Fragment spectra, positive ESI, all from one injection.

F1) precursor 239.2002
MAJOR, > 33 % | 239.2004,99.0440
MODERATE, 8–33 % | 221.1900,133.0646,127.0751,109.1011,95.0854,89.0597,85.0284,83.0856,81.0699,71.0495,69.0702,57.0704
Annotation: Ion C15H27O2+, likely [M+H]+ of C15H26O2; structure open. Estimated probability 0.81. Retention time: 5.8 min.
Peak assignments: 239.2004 = C15H27O2+ precursor; 221.1900 = C15H25O+ (H2O lost); 127.0751 = C7H11O2+; 109.1011 = C8H13+; 99.0440 = C5H7O2+; 95.0854 = C7H11+; 85.0284 = C4H5O2+; 83.0856 = C6H11+; 81.0699 = C6H9+; 71.0495 = C4H7O+; 69.0702 = C5H9+; 57.0704 = C4H9+

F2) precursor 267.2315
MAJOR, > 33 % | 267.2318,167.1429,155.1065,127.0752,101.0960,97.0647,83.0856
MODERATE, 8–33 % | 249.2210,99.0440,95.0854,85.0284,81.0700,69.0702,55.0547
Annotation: Composition C17H31O2+; not identified further. Estimated probability 0.99. Retention time: 6.1 min.
Peak assignments: 267.2318 = C17H31O2+ precursor; 249.2210 = C17H29O+ (H2O lost); 167.1429 = C11H19O+; 155.1065 = C9H15O2+; 127.0752 = C7H11O2+; 101.0960 = C6H13O+; 99.0440 = C5H7O2+; 97.0647 = C6H9O+; 95.0854 = C7H11+; 85.0284 = C4H5O2+; 83.0856 = C6H11+; 81.0700 = C6H9+; 69.0702 = C5H9+; 55.0547 = C4H7+

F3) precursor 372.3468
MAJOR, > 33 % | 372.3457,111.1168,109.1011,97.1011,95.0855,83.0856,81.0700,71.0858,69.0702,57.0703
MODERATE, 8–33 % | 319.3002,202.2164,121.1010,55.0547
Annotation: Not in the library, but it fragments like FA 22:1 amide offset by +34.0055 = +H2O2. Ion C22H46NO3+, neutral C22H45NO3. The scaffold is a hypothesis. Retention time: 5.5 min.
Peak assignments: 372.3457 = C22H46NO3+ precursor; 121.1010 = C9H13+; 111.1168 = C8H15+; 109.1011 = C8H13+; 97.1011 = C7H13+; 95.0855 = C7H11+; 83.0856 = C6H11+; 81.0700 = C6H9+; 71.0858 = C5H11+; 69.0702 = C5H9+; 57.0703 = C4H9+; 55.0547 = C4H7+

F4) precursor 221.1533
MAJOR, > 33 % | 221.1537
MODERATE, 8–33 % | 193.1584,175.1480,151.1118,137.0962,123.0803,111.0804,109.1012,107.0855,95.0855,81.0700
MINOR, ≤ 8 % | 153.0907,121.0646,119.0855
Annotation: Ion C14H21O2+, likely [M+H]+ of C14H20O2; structure open. Estimated probability 0.76. Retention time: 5.8 min.
Candidates for C14H20O2 [M+H]+, with the chance of each: 0.28 2,6-Di-tert-butyl-1,4-benzoquinone, CC(C)(C)C1=CC(=O)C=C(C(C)(C)C)C1=O; 0.07 3,5-Di-tert-butyl-o-benzoquinone, CC(C)(C)C1=CC(=O)C(=O)C(C(C)(C)C)=C1; 0.05 CC(C)(C)C1=CC(=O)C(C(C)(C)C)=CC1=O; 0.60 not listed
Peak assignments: 221.1537 = C14H21O2+ precursor; 193.1584 = C13H21O+ (CO lost); 175.1480 = C13H19+ (CH2O2 lost); 153.0907 = C9H13O2+ (C5H8 lost); 151.1118 = C10H15O+ (C4H6O lost); 137.0962 = C9H13O+ (C5H8O lost); 123.0803 = C8H11O+ (C6H10O lost); 121.0646 = C8H9O+; 119.0855 = C9H11+; 111.0804 = C7H11O+; 109.1012 = C8H13+; 107.0855 = C8H11+; 95.0855 = C7H11+; 81.0700 = C6H9+

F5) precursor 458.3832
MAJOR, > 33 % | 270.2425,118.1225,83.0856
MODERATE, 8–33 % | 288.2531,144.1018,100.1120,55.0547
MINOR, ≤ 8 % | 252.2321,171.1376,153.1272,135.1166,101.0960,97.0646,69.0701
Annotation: Composition C26H52NO5+; not identified further. Likely class: Fatty Acyls. Estimated probability 1.00. Retention time: 6.1 min.
Peak assignments: 288.2531 = C16H34NO3+; 270.2425 = C16H32NO2+; 252.2321 = C16H30NO+; 153.1272 = C10H17O+; 144.1018 = C7H14NO2+; 135.1166 = C10H15+; 118.1225 = C6H16NO+; 100.1120 = C6H14N+; 83.0856 = C6H11+; 69.0701 = C5H9+; 55.0547 = C4H7+

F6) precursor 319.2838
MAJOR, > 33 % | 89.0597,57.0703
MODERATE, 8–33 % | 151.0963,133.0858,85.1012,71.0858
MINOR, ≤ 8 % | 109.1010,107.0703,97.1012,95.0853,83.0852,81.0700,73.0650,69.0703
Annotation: C18H38O4, seen as [M+H]+. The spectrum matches Triethylene Glycol Monododecyl Ether, CCCCCCCCCCCCOCCOCCOCCO (MSI level 2). Branching and double-bond position are not determined by this spectrum. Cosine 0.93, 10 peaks. Retention time: 5.9 min.
Peak assignments: 151.0963 = C6H15O4+; 107.0703 = C4H11O3+; 97.1012 = C7H13+; 85.1012 = C6H13+; 73.0650 = C4H9O+; 71.0858 = C5H11+; 57.0703 = C4H9+

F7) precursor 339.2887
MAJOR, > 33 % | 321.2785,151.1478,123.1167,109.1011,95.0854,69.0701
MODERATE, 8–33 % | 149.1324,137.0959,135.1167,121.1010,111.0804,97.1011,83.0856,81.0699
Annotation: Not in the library, but it fragments like FA 18:2;O offset by +42.0470 = +C3H6. Ion C21H39O3+, neutral C21H38O3. The formula is firmer than the structure. Retention time: 5.9 min.
Peak assignments: 321.2785 = C21H37O2+ (H2O lost); 151.1478 = C11H19+; 149.1324 = C11H17+; 135.1167 = C10H15+; 123.1167 = C9H15+; 121.1010 = C9H13+; 111.0804 = C7H11O+; 109.1011 = C8H13+; 97.1011 = C7H13+; 95.0854 = C7H11+; 83.0856 = C6H11+; 81.0699 = C6H9+; 69.0701 = C5H9+

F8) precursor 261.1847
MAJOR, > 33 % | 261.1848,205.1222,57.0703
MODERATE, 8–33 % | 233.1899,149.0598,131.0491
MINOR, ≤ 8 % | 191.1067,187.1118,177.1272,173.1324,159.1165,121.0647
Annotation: Ion C17H25O2+, likely [M+H]+ of C17H24O2; structure open. Estimated probability 0.92. Retention time: 5.7 min.
Peak assignments: 261.1848 = C17H25O2+ precursor; 233.1899 = C16H25O+ (CO lost); 205.1222 = C13H17O2+ (C4H8 lost); 187.1118 = C13H15O+ (C4H10O lost); 177.1272 = C12H17O+ (C5H8O lost); 149.0598 = C9H9O2+; 131.0491 = C9H7O+; 57.0703 = C4H9+

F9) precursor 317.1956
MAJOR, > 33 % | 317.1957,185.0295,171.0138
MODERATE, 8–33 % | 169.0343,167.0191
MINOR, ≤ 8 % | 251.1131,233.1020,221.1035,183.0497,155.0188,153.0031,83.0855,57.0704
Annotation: Unknown. Retention time: 6.0 min.

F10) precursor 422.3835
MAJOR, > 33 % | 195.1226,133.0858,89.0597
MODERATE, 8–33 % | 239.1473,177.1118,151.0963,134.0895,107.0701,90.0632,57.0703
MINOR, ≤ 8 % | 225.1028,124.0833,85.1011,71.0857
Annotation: Ion C23H52NO5+, likely [M+NH4]+ of C23H48O5; structure open. Estimated probability 0.91. Retention time: 6.1 min.
Candidates for C23H48O5 [M+NH4]+, with the chance of each: 0.48 2-[2-[2-(2-pentadecoxyethoxy)ethoxy]ethoxy]ethanol, CCCCCCCCCCCCCCCOCCOCCOCCOCCO; 0.52 not listed
Peak assignments: 195.1226 = C8H19O5+; 151.0963 = C6H15O4+; 107.0701 = C4H11O3+; 85.1011 = C6H13+; 71.0857 = C5H11+; 57.0703 = C4H9+

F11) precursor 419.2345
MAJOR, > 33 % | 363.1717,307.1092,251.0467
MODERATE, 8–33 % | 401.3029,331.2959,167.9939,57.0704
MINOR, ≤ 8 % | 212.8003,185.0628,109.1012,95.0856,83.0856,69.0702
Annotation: Composition C24H36O4P+; not identified further. Likely class: Organic phosphoric acids and derivatives. May be an in-source fragment. Estimated probability 0.99. Retention time: 6.0 min.
Peak assignments: 363.1717 = C20H28O4P+ (C4H8 lost); 307.1092 = C16H20O4P+; 251.0467 = C12H12O4P+; 69.0702 = C5H9+; 57.0704 = C4H9+

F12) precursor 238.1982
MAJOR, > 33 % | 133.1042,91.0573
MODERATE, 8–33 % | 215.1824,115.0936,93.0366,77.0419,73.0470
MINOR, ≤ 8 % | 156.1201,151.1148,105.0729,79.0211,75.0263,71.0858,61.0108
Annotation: Unassigned. Retention time: 5.9 min.

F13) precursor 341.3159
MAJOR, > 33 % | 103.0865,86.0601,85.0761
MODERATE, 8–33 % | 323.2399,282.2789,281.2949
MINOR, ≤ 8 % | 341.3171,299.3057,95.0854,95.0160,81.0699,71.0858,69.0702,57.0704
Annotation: Level 3: related to the [M+H]+ ion of Ornithine-C16:0, CCCCCCCCCCCCCCCC(=O)NC(CCCN)C(=O)O, with -CH2O (-30.0106 Da). So [M+H]+ of C20H40N2O2. Treat the relationship as a lead only. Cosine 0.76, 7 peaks. Retention time: 6.0 min.
Peak assignments: 341.3171 = C20H41N2O2+ precursor; 103.0865 = C4H11N2O+; 95.0854 = C7H11+; 86.0601 = C4H8NO+; 85.0761 = C4H9N2+; 81.0699 = C6H9+

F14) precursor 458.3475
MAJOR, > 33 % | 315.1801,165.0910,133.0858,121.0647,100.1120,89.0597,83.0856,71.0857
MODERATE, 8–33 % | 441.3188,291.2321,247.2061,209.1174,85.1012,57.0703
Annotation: Composition C25H48NO6+; not identified further. Likely class: Benzene and substituted derivatives. Estimated probability 1.00. Retention time: 5.7 min.
Peak assignments: 315.1801 = C16H27O6+; 247.2061 = C17H27O+; 209.1174 = C12H17O3+; 165.0910 = C10H13O2+; 121.0647 = C8H9O+; 85.1012 = C6H13+; 83.0856 = C6H11+; 71.0857 = C5H11+; 57.0703 = C4H9+

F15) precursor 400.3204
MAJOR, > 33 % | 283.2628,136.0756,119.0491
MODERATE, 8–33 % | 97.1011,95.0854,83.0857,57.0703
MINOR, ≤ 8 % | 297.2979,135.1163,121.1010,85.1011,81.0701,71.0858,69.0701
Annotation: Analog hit: FA 18:1 amide of tyramine | [M+H]+ | delta -2.0157 | -H2. That gives C26H41NO2 ([M+H]+). Treat the relationship as a lead only. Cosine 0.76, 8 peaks. Retention time: 5.9 min.
Peak assignments: 136.0756 = C8H10NO+; 135.1163 = C10H15+; 121.1010 = C9H13+; 119.0491 = C8H7O+; 97.1011 = C7H13+; 95.0854 = C7H11+; 83.0857 = C6H11+; 81.0701 = C6H9+

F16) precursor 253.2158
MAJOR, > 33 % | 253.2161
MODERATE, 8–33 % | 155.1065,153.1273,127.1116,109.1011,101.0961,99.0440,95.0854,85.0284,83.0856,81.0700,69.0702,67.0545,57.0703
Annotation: Composition C16H29O2+; not identified further. Estimated probability 0.99. Retention time: 5.9 min.
Peak assignments: 253.2161 = C16H29O2+ precursor; 155.1065 = C9H15O2+ (C7H14 lost); 153.1273 = C10H17O+; 127.1116 = C8H15O+; 109.1011 = C8H13+; 101.0961 = C6H13O+; 99.0440 = C5H7O2+; 95.0854 = C7H11+; 85.0284 = C4H5O2+; 83.0856 = C6H11+; 81.0700 = C6H9+; 69.0702 = C5H9+; 67.0545 = C5H7+; 57.0703 = C4H9+

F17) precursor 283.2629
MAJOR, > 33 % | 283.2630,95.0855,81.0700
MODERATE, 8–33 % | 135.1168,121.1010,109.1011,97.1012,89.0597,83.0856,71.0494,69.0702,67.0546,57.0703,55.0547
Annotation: Ion C18H35O2+, likely [M+H]+ of C18H34O2; structure open. Estimated probability 0.81. Retention time: 6.0 min.
Peak assignments: 283.2630 = C18H35O2+ precursor; 135.1168 = C10H15+; 121.1010 = C9H13+; 109.1011 = C8H13+; 97.1012 = C7H13+; 95.0855 = C7H11+; 83.0856 = C6H11+; 81.0700 = C6H9+; 71.0494 = C4H7O+; 69.0702 = C5H9+; 67.0546 = C5H7+; 57.0703 = C4H9+; 55.0547 = C4H7+

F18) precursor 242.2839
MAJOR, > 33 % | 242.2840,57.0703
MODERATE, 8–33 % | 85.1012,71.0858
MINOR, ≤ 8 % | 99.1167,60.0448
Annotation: Composition C16H36N+; not identified further. Likely class: Organonitrogen compounds. Estimated probability 1.00. Retention time: 5.7 min.
Peak assignments: 242.2840 = C16H36N+ precursor; 85.1012 = C6H13+; 71.0858 = C5H11+; 57.0703 = C4H9+

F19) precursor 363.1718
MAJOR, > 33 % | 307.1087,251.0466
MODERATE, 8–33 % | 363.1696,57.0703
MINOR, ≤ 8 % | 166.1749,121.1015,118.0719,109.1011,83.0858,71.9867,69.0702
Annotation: Ion C20H28O4P+, likely [M+H]+ of C20H27O4P; structure open. Likely class: Organic phosphoric acids and derivatives. Estimated probability 0.95. Retention time: 6.1 min.
Candidates for C20H27O4P [M+H]+, with the chance of each: 0.46 bis(4-tert-butylphenyl) hydrogen phosphate, CC(C)(C)c1ccc(OP(=O)(O)Oc2ccc(C(C)(C)C)cc2)cc1; 0.05 bis(2-tert-butylphenyl) hydrogen phosphate, CC(C)(C)c1ccccc1OP(=O)(O)Oc1ccccc1C(C)(C)C; 0.49 not listed
Peak assignments: 363.1696 = C20H28O4P+ precursor; 307.1087 = C16H20O4P+ (C4H8 lost); 251.0466 = C12H12O4P+; 121.1015 = C9H13+; 109.1011 = C8H13+; 83.0858 = C6H11+; 69.0702 = C5H9+; 57.0703 = C4H9+

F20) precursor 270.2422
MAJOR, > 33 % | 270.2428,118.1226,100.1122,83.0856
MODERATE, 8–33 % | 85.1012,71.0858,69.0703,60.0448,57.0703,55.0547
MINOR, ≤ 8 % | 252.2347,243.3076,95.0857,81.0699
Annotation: Composition C16H32NO2+; not identified further. Estimated probability 1.00. Retention time: 6.1 min.
Peak assignments: 270.2428 = C16H32NO2+ precursor; 118.1226 = C6H16NO+; 100.1122 = C6H14N+; 95.0857 = C7H11+; 85.1012 = C6H13+; 83.0856 = C6H11+; 81.0699 = C6H9+; 71.0858 = C5H11+; 69.0703 = C5H9+; 60.0448 = C2H6NO+; 57.0703 = C4H9+; 55.0547 = C4H7+

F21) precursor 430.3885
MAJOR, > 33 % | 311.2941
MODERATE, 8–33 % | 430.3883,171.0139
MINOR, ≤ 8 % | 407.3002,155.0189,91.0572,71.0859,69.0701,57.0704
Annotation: Composition C25H52NO4+; not identified further. Likely class: Fatty Acyls. Estimated probability 0.93. Retention time: 6.1 min.
Candidates for C25H52NO4 [M]+, with the chance of each: 0.36 bis(2-hydroxyethyl)-methyl-(2-octadecanoyloxyethyl)azanium, CCCCCCCCCCCCCCCCCC(=O)OCC[N+](C)(CCO)CCO; 0.64 not listed
Peak assignments: 430.3883 = C25H52NO4+ precursor; 311.2941 = C20H39O2+

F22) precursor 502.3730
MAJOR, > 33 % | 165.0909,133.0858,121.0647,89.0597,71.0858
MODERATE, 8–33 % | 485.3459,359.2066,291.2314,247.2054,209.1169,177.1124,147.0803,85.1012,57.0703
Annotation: Composition C27H52NO7+; not identified further. Likely class: Benzene and substituted derivatives. Estimated probability 1.00. Retention time: 5.7 min.
Peak assignments: 485.3459 = C27H49O7+ (NH3 lost); 359.2066 = C18H31O7+; 247.2054 = C17H27O+; 209.1169 = C12H17O3+; 165.0909 = C10H13O2+; 147.0803 = C10H11O+; 121.0647 = C8H9O+; 85.1012 = C6H13+; 71.0858 = C5H11+; 57.0703 = C4H9+

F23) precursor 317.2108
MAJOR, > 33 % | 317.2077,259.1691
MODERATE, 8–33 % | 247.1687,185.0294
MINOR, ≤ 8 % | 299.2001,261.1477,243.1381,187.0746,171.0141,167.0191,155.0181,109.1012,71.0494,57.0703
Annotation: Composition C20H29O3+; not identified further. Estimated probability 0.98. Retention time: 5.8 min.
Peak assignments: 317.2077 = C20H29O3+ precursor; 299.2001 = C20H27O2+ (H2O lost); 259.1691 = C17H23O2+ (C3H6O lost); 247.1687 = C16H23O2+ (C4H6O lost); 243.1381 = C16H19O2+ (C4H10O lost); 57.0703 = C4H9+

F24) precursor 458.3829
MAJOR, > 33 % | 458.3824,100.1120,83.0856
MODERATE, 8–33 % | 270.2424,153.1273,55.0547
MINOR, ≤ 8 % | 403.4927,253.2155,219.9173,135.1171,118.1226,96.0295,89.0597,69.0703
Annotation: Best ion formula, uncertain: C26H52NO5+. Estimated probability 0.81. Retention time: 5.5 min.
Peak assignments: 458.3824 = C26H52NO5+ precursor; 270.2424 = C16H32NO2+; 253.2155 = C16H29O2+; 153.1273 = C10H17O+; 135.1171 = C10H15+; 118.1226 = C6H16NO+; 100.1120 = C6H14N+; 83.0856 = C6H11+; 69.0703 = C5H9+; 55.0547 = C4H7+

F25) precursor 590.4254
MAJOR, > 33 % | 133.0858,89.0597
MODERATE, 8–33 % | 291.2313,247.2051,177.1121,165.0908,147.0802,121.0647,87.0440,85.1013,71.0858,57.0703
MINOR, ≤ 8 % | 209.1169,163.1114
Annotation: Ion C31H60NO9+, likely [M+NH4]+ of C31H56O9; structure open. Likely class: Phenol ethers. Estimated probability 0.98. Retention time: 5.7 min.
Candidates for C31H56O9 [M+NH4]+, with the chance of each: 0.42 CCCCCCCCCc1ccc(OCCOCCOCCOCCOCCOCCOCCOCCO)cc1; 0.07 CCCCCCC(C)(C)c1ccc(OCCOCCOCCOCCOCCOCCOCCOCCO)cc1; 0.03 CCC(C)CCC(CC)c1ccc(OCCOCCOCCOCCOCCOCCOCCOCCO)cc1; 0.48 not listed
Peak assignments: 291.2313 = C19H31O2+; 247.2051 = C17H27O+; 209.1169 = C12H17O3+; 165.0908 = C10H13O2+; 163.1114 = C11H15O+; 147.0802 = C10H11O+; 121.0647 = C8H9O+; 87.0440 = C4H7O2+; 85.1013 = C6H13+; 71.0858 = C5H11+; 57.0703 = C4H9+

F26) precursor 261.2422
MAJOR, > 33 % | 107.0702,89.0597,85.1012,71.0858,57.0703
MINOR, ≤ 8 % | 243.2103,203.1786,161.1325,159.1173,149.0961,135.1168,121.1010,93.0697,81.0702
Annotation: Ion C15H33O3+, likely [M+H]+ of C15H32O3; structure open. Likely class: Organooxygen compounds. Estimated probability 0.98. Retention time: 5.6 min.
Candidates for C15H32O3 [M+H]+, with the chance of each: 0.43 2-(2-undecoxyethoxy)ethanol, CCCCCCCCCCCOCCOCCO; 0.57 not listed
Peak assignments: 121.1010 = C9H13+; 107.0702 = C4H11O3+; 85.1012 = C6H13+; 71.0858 = C5H11+; 57.0703 = C4H9+

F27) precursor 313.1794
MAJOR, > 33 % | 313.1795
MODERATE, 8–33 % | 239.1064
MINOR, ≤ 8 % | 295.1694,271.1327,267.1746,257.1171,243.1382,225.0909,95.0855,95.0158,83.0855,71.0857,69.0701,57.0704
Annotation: Composition C20H25O3+; not identified further. Estimated probability 0.99. Retention time: 5.7 min.
Peak assignments: 313.1795 = C20H25O3+ precursor; 295.1694 = C20H23O2+ (H2O lost); 271.1327 = C17H19O3+ (C3H6 lost); 267.1746 = C19H23O+ (CH2O2 lost); 257.1171 = C16H17O3+ (C4H8 lost); 243.1382 = C16H19O2+ (C4H6O lost); 239.1064 = C16H15O2+ (C4H10O lost); 225.0909 = C15H13O2+ (C5H12O lost); 95.0855 = C7H11+; 83.0855 = C6H11+; 71.0857 = C5H11+; 69.0701 = C5H9+; 57.0704 = C4H9+

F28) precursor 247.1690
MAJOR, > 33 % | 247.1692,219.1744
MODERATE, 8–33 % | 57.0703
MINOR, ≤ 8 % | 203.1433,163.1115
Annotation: Composition C16H23O2+; not identified further. Estimated probability 0.99. Retention time: 5.5 min.
Peak assignments: 247.1692 = C16H23O2+ precursor; 219.1744 = C15H23O+ (CO lost); 163.1115 = C11H15O+ (C5H8O lost); 57.0703 = C4H9+

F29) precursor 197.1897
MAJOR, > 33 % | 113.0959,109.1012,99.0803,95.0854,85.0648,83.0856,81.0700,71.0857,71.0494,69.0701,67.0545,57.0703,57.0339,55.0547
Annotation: Composition C13H25O+; not identified further. Estimated probability 0.99. Retention time: 5.9 min.
Peak assignments: 113.0959 = C7H13O+ (C6H12 lost); 109.1012 = C8H13+ (C5H12O lost); 99.0803 = C6H11O+ (C7H14 lost); 95.0854 = C7H11+; 85.0648 = C5H9O+; 83.0856 = C6H11+; 81.0700 = C6H9+; 71.0857 = C5H11+; 71.0494 = C4H7O+; 69.0701 = C5H9+; 67.0545 = C5H7+; 57.0703 = C4H9+; 57.0339 = C3H5O+; 55.0547 = C4H7+

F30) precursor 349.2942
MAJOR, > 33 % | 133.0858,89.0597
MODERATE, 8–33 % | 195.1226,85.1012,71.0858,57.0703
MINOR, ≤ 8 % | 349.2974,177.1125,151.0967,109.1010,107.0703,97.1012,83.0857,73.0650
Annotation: Ion C19H41O5+, likely [M+H]+ of C19H40O5; structure open. Likely class: Organooxygen compounds. Estimated probability 0.97. Retention time: 5.6 min.
Candidates for C19H40O5 [M+H]+, with the chance of each: 0.30 2-[2-[2-(2-undecoxyethoxy)ethoxy]ethoxy]ethanol, CCCCCCCCCCCOCCOCCOCCOCCO; 0.06 2-[2-[2-[2-(3-methyldecoxy)ethoxy]ethoxy]ethoxy]ethanol, CCCCCCCC(C)CCOCCOCCOCCOCCO; 0.05 2-[2-[2-[2-(2-methyldecoxy)ethoxy]ethoxy]ethoxy]ethanol, CCCCCCCCC(C)COCCOCCOCCOCCO; 0.04 2-[2-[2-[2-(9-methyldecoxy)ethoxy]ethoxy]ethoxy]ethanol, CC(C)CCCCCCCCOCCOCCOCCOCCO; 0.03 2-[2-[2-[2-(4-methyldecoxy)ethoxy]ethoxy]ethoxy]ethanol, CCCCCCC(C)CCCOCCOCCOCCOCCO; 0.52 not listed
Peak assignments: 349.2974 = C19H41O5+ precursor; 195.1226 = C8H19O5+; 151.0967 = C6H15O4+; 107.0703 = C4H11O3+; 85.1012 = C6H13+; 71.0858 = C5H11+; 57.0703 = C4H9+

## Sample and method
Acquired on: Q Exactive
Run type: blank
Project: Bacteriophage
MassIVE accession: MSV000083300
